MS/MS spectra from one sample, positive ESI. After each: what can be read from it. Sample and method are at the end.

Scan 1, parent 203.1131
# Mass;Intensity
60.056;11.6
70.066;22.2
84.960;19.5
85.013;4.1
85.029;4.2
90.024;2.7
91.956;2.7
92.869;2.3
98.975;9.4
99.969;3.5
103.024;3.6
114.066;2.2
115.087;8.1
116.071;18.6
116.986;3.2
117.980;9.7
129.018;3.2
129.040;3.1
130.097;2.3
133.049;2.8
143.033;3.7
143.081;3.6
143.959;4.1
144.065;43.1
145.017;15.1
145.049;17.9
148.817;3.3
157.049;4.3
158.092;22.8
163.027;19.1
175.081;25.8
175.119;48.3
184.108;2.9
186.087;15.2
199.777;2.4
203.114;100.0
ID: Assigned ions: 175.119 C6H15N4O2+, 144.065 C6H10NO3+. Composition C7H15N4O3+; not identified further. Likely class: Carboxylic acids and derivatives. Confidence 0.90. Elutes at 1.3 min.

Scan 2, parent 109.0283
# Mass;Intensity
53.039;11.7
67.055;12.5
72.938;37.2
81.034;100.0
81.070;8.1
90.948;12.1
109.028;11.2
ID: Assigned ions: 81.034 C5H5O+, 53.039 C4H5+. Composition C6H5O2+; not identified further. May be an in-source fragment. Confidence 0.96. Elutes at 1.5 min.

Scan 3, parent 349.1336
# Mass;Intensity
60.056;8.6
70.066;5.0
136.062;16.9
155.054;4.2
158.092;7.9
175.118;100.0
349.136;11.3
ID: Fragment formulas: 175.118 C6H15N4O2+, 158.092 C6H12N3O2+, 155.054 C4H11O6+, 70.066 C4H8N+. Likely formula C12H20N4O8 ([M+H]+, ion C12H21N4O8+). Likely class: Carboxylic acids and derivatives. Confidence 0.95. Elutes at 1.6 min.
Chance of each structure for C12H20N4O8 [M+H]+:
NC(N)=NCCCC(N)C(=O)OC(=O)CC(O)(CC(=O)O)C(=O)O (0.12)
NC(N)=NCCCC(N)C(=O)OC(CC(=O)O)(CC(=O)O)C(=O)O (0.06)
N2-(2-Carboxymethyl-2-hydroxysuccinoyl)arginine, COC(=O)C(O)(CC(=O)O)C(=O)NC(CCCNC(=N)N)C(=O)O (0.05)
something else (0.77)

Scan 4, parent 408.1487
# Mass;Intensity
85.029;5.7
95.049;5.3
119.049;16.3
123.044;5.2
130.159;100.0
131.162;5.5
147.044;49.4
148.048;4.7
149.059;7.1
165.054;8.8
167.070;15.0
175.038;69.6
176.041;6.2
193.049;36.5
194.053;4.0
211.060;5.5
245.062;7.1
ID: Peaks explained: 193.049 C10H9O4+, 175.038 C10H7O3+, 147.044 C9H7O2+. Composition C16H26NO11+; not identified further. Likely class: Prenol lipids. Confidence 0.94. Elutes at 1.6 min.

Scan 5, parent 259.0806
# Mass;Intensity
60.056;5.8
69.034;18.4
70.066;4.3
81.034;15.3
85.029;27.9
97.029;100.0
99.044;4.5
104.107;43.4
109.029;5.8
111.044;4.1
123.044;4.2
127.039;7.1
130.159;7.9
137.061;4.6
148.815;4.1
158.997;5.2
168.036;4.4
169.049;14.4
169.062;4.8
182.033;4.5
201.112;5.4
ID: Fragment formulas: 97.029 C5H5O2+, 85.029 C4H5O2+. Composition C11H15O7+; not identified further. Confidence 0.99. Elutes at 1.6 min.

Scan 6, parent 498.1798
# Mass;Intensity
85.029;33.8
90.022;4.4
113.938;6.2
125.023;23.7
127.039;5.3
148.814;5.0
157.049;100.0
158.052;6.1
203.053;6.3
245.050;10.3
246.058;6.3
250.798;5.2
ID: Peaks explained: 245.050 C6H13O10+, 157.049 C7H9O4+, 125.023 C6H5O3+, 85.029 C4H5O2+. Likely formula C19H28O14 ([M+NH4]+, ion C19H32NO14+). Confidence 0.95. Elutes at 1.7 min.
Chance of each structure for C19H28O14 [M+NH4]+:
COc1cc(OC2OC(COC3OC(CO)C(O)C(O)C3O)C(O)C(O)C2O)cc(O)c1O (in silico) (0.09)
COc1c(O)cc(OC2OC(COC3OC(CO)C(O)C(O)C3O)C(O)C(O)C2O)cc1O (in silico) (0.04)
something else (0.87)

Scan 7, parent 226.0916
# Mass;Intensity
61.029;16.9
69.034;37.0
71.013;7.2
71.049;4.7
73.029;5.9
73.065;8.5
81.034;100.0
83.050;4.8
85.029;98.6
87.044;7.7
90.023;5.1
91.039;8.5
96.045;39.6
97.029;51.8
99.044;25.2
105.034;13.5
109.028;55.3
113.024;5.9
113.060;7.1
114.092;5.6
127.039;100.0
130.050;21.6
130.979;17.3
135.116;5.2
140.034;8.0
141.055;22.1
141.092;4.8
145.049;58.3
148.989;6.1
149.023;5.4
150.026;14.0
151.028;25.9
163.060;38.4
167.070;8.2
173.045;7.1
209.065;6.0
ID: Peaks explained: 145.049 C6H9O4+, 127.039 C6H7O3+, 109.028 C6H5O2+, 97.029 C5H5O2+, 85.029 C4H5O2+, 81.034 C5H5O+. Composition C7H16NO7+; not identified further. Confidence 1.00. Elutes at 1.7 min.

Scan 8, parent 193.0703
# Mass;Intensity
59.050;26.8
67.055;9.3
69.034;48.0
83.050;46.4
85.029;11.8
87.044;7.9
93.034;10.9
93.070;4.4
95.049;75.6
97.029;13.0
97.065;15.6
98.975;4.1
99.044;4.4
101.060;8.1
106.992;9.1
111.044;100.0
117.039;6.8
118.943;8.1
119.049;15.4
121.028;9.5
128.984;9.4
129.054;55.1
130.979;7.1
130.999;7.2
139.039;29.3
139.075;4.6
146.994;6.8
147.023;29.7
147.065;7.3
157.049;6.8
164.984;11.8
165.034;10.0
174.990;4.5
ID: Fragment formulas: 129.054 C6H9O3+, 111.044 C6H7O2+, 95.049 C6H7O+, 69.034 C4H5O+. [M+H]+ of C7H12O6. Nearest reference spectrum Quinic acid, O=C(O)C1(O)CC(O)C(O)C(O)C1; the fit is partial, so an isomer is as likely. Belongs to Organooxygen compounds. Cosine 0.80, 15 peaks. Elutes at 1.7 min.

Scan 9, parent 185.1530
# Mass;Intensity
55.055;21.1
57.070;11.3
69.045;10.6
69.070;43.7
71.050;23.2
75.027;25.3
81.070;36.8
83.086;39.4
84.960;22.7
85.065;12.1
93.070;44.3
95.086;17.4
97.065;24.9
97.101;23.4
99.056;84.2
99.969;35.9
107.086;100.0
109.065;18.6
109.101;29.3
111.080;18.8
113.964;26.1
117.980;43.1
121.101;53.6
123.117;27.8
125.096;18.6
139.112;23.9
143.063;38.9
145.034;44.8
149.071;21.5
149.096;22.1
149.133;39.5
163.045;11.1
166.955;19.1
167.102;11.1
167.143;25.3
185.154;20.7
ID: Main product ions: 121.101 C9H13+, 107.086 C8H11+, 93.070 C7H9+. Likely formula C11H20O2 ([M+H]+, ion C11H21O2+). Confidence 0.91. Elutes at 1.8 min.

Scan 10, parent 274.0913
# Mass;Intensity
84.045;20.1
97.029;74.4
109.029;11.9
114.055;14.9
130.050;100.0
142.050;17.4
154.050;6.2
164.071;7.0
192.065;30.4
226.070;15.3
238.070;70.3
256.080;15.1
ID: Peaks explained: 238.070 C11H12NO5+, 192.065 C10H10NO3+, 130.050 C5H8NO3+, 97.029 C5H5O2+. Composition C11H16NO7+; not identified further. Likely class: Carboxylic acids and derivatives. Confidence 0.99. Elutes at 1.8 min.
Chance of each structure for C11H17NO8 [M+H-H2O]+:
N-Fructosyl pyroglutamate, O=C(O)C1CCC(=O)N1CC1(O)OC(CO)C(O)C1O (0.12)
O=C(O)C1CCC(=O)N1CC1(O)OCC(O)C(O)C1O (0.07)
O=C(CN1C(=O)CCC1C(=O)O)C(O)C(O)C(O)CO (0.04)
something else (0.77)

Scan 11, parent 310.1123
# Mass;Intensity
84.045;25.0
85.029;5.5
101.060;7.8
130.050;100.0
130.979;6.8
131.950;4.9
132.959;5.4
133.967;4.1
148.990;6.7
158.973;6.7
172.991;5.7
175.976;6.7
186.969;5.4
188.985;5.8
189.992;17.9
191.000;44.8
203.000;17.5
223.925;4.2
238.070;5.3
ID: Fragments: 130.050 C5H8NO3+, 101.060 C5H9O2+, 84.045 C4H6NO+. Composition C11H20NO9+; not identified further. Confidence 0.91. Elutes at 1.9 min.
Chance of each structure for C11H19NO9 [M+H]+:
NC(CCC(=O)OC1OC(CO)C(O)C(O)C1O)C(=O)O (0.16)
O=C(O)CCC(NC1OC(CO)C(O)C(O)C1O)C(=O)O (0.11)
something else (0.73)

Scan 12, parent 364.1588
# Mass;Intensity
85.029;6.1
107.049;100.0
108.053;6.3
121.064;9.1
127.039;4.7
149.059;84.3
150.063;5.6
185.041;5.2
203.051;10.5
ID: Assigned ions: 149.059 C9H9O2+, 127.039 C6H7O3+, 121.064 C8H9O+, 107.049 C7H7O+, 85.029 C4H5O2+. Likely formula C15H22O9 ([M+NH4]+, ion C15H26NO9+). Confidence 0.98. Elutes at 2.0 min.

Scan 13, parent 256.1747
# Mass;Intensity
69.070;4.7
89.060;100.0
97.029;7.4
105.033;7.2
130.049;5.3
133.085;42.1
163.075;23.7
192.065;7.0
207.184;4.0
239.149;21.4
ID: Peaks explained: 239.149 C10H23O6+, 133.085 C6H13O3+, 89.060 C4H9O2+. Likely formula C10H22O6 ([M+NH4]+, ion C10H26NO6+). Likely class: Organooxygen compounds. Confidence 0.97. Elutes at 2.2 min.
Chance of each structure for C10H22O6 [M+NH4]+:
pentaethylene glycol, OCCOCCOCCOCCOCCO (0.30)
something else (0.70)

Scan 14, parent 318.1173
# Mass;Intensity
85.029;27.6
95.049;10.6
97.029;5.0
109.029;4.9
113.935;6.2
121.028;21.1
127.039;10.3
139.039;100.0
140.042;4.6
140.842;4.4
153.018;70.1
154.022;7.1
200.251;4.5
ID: Fragment formulas: 153.018 C7H5O4+, 139.039 C7H7O3+. Composition C13H20NO8+; not identified further. Confidence 1.00. Elutes at 2.6 min.

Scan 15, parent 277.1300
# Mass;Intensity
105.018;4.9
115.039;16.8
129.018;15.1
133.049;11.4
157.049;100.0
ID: Unknown. Elutes at 2.6 min.

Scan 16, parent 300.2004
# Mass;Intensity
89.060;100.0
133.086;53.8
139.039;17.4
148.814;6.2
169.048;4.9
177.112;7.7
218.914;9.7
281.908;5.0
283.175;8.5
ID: Best structure, with high confidence: Hexaethylene glycol, OCCOCCOCCOCCOCCOCCO (C12H26O7, [M+NH4]+). Likely class: Organooxygen compounds. Confidence 0.91. Elutes at 2.6 min.
Chance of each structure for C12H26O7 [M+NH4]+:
Hexaethylene glycol, OCCOCCOCCOCCOCCOCCO (0.91)
something else (0.09)

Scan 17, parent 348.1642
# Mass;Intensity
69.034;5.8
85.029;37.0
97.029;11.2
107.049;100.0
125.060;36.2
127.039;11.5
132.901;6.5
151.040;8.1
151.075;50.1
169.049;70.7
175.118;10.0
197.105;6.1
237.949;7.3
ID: Assigned ions: 169.049 C8H9O4+, 151.075 C9H11O2+, 127.039 C6H7O3+, 125.060 C7H9O2+, 107.049 C7H7O+, 85.029 C4H5O2+. Likely formula C15H22O8 ([M+NH4]+, ion C15H26NO8+). Confidence 0.94. Elutes at 2.9 min.

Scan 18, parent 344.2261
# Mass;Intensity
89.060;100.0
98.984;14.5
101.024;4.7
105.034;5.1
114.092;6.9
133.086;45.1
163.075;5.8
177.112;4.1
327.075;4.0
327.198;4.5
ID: Main product ions: 163.075 C10H11O2+, 133.086 C6H13O3+, 89.060 C4H9O2+. heptaethylene glycol, OCCOCCOCCOCCOCCOCCOCCO or a close isomer (C14H30O8, [M+NH4]+). Likely class: Organooxygen compounds. Confidence 0.94. Elutes at 3.4 min.
Chance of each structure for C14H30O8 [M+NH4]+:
heptaethylene glycol, OCCOCCOCCOCCOCCOCCOCCO (0.46)
something else (0.54)

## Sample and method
Organisms in the study include: Bacteria, Fungi
Instrument: Q Exactive Plus
Run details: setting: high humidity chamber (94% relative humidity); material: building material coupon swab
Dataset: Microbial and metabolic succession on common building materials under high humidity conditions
Tags: metabolomics, built environment
